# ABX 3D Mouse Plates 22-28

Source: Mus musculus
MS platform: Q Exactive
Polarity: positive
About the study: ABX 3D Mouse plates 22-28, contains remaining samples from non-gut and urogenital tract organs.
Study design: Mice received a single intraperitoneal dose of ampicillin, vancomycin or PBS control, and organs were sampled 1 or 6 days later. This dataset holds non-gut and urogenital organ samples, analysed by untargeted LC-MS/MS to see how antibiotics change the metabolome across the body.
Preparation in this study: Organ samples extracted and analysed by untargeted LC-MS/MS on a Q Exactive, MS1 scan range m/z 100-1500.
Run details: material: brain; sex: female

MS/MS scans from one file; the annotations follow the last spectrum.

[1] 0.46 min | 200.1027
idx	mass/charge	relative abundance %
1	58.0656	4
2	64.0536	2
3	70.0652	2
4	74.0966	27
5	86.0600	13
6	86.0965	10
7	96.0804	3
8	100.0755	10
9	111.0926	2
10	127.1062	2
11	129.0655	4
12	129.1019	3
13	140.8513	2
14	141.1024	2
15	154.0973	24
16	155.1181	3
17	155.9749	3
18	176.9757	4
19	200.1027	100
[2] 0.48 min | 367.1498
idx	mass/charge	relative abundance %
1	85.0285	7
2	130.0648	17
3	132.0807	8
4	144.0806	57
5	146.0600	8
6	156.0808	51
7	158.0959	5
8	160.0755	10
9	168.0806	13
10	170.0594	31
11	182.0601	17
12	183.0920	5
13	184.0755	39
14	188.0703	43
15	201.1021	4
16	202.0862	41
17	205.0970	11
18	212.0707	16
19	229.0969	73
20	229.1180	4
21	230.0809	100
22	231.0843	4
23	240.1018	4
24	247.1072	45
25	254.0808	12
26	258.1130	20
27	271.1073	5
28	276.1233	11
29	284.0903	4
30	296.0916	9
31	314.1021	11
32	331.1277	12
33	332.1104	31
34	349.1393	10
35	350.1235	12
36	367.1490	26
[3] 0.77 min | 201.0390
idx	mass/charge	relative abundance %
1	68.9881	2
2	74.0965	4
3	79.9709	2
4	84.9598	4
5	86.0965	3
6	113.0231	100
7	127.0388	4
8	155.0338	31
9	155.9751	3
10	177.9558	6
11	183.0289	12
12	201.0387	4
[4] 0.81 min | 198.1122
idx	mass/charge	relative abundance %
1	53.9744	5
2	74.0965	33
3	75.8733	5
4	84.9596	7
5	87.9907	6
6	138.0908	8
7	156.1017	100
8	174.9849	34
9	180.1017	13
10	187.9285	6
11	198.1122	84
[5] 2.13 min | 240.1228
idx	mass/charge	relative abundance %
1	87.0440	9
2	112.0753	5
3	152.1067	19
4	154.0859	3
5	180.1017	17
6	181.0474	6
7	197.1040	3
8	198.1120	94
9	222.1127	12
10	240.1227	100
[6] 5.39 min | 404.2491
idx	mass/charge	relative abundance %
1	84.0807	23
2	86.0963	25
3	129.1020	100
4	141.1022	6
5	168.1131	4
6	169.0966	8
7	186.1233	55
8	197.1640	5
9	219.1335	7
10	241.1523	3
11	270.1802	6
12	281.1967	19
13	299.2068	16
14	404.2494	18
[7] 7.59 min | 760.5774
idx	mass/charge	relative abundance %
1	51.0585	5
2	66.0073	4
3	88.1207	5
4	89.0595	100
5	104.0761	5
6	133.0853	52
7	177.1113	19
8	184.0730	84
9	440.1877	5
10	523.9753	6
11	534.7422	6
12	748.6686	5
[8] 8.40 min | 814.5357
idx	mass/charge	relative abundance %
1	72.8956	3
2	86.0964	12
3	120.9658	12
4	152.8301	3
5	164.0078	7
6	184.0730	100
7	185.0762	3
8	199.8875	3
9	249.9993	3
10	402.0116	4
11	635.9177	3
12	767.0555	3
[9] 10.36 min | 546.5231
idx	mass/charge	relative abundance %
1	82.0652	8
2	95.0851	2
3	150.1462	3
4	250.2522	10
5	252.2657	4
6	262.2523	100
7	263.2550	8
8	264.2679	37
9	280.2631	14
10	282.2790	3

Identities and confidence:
1 (200.1027): Composition C8H14N3O3+; not identified further. May be an in-source fragment.
Annotated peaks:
200.1027 C8H14N3O3+ precursor
154.0973 C7H12N3O+ (loss of CH2O2)
141.1024 C7H13N2O+ (loss of CHNO2)
129.1019 C6H13N2O+ (loss of C2HNO2)
129.0655 C5H9N2O2+ (loss of C3H5NO)
100.0755 C5H10NO+
96.0804 C6H10N+
86.0965 C5H12N+
86.0600 C4H8NO+
74.0966 C4H12N+
70.0652 C4H8N+
58.0656 C3H8N+
2 (367.1498): Ion C17H23N2O7+; neutral C17H22N2O7, RDBE 8; structure open.
Annotated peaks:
367.1490 C17H23N2O7+ precursor
350.1235 C17H20NO7+ (loss of NH3)
349.1393 C17H21N2O6+ (loss of H2O)
331.1277 C17H19N2O5+ (loss of 2 H2O)
314.1021 C17H16NO5+ (loss of 2 H2O + NH3)
296.0916 C17H14NO4+ (loss of H9NO3)
284.0903 C16H14NO4+ (loss of CH9NO3)
276.1233 C15H18NO4+ (loss of C2H5NO3)
271.1073 C15H15N2O3+ (loss of C2H8O4)
258.1130 C15H16NO3+
254.0808 C15H12NO3+
247.1072 C13H15N2O3+
230.0809 C13H12NO3+
229.1180 C10H17N2O4+
229.0969 C13H13N2O2+
205.0970 C11H13N2O2+
202.0862 C12H12NO2+
188.0703 C11H10NO2+
184.0755 C12H10NO+
183.0920 C12H11N2+
182.0601 C12H8NO+
170.0594 C11H8NO+
168.0806 C12H10N+
160.0755 C10H10NO+
158.0959 C11H12N+
156.0808 C11H10N+
146.0600 C9H8NO+
144.0806 C10H10N+
132.0807 C9H10N+
130.0648 C9H8N+
85.0285 C4H5O2+
3 (201.0390): Composition C8H9O6+; not identified further. (p = 0.99).
Annotated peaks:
201.0387 C8H9O6+ precursor
183.0289 C8H7O5+ (loss of H2O)
155.0338 C7H7O4+ (loss of CH2O2)
113.0231 C5H5O3+ (loss of C3H4O3)
4 (198.1122): Composition C10H16NO3+; not identified further.
Annotated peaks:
198.1122 C10H16NO3+ precursor
180.1017 C10H14NO2+ (loss of H2O)
156.1017 C8H14NO2+ (loss of C2H2O)
138.0908 C8H12NO+ (loss of C2H4O2)
74.0965 C4H12N+
5 (240.1228): Likely formula C12H17NO4 ([M+H]+, ion C12H18NO4+).
Annotated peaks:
240.1227 C12H18NO4+ precursor
222.1127 C12H16NO3+ (loss of H2O)
198.1120 C10H16NO3+ (loss of C2H2O)
180.1017 C10H14NO2+ (loss of C2H4O2)
152.1067 C9H14NO+ (loss of C3H4O3)
112.0753 C6H10NO+
87.0440 C4H7O2+
6 (404.2491): Likely formula C17H33N5O6 ([M+H]+, ion C17H34N5O6+). Class: Polypeptides.
Annotated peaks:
404.2494 C17H34N5O6+ precursor
299.2068 C14H27N4O3+
281.1967 C14H25N4O2+
270.1802 C13H24N3O3+
219.1335 C9H19N2O4+
197.1640 C11H21N2O+
186.1233 C8H16N3O2+
169.0966 C8H13N2O2+
141.1022 C7H13N2O+
129.1020 C6H13N2O+
86.0963 C5H12N+
84.0807 C5H10N+
7 (760.5774): No confident match or formula.
8 (814.5357): Precursor ion composition C47H77NO8P+; no structure assigned.
Annotated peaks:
184.0730 C5H15NO4P+
86.0964 C5H12N+
9 (546.5231): Cer 36:2;O2, C36H69NO3, [M+H-H2O]+; ceramide by its class-specific fragments. Sum composition; the individual chains are not resolved.
Annotated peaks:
280.2631 C18H34NO+
264.2679 C18H34N+
262.2523 C18H32N+
250.2522 C17H32N+
82.0652 C5H8N+
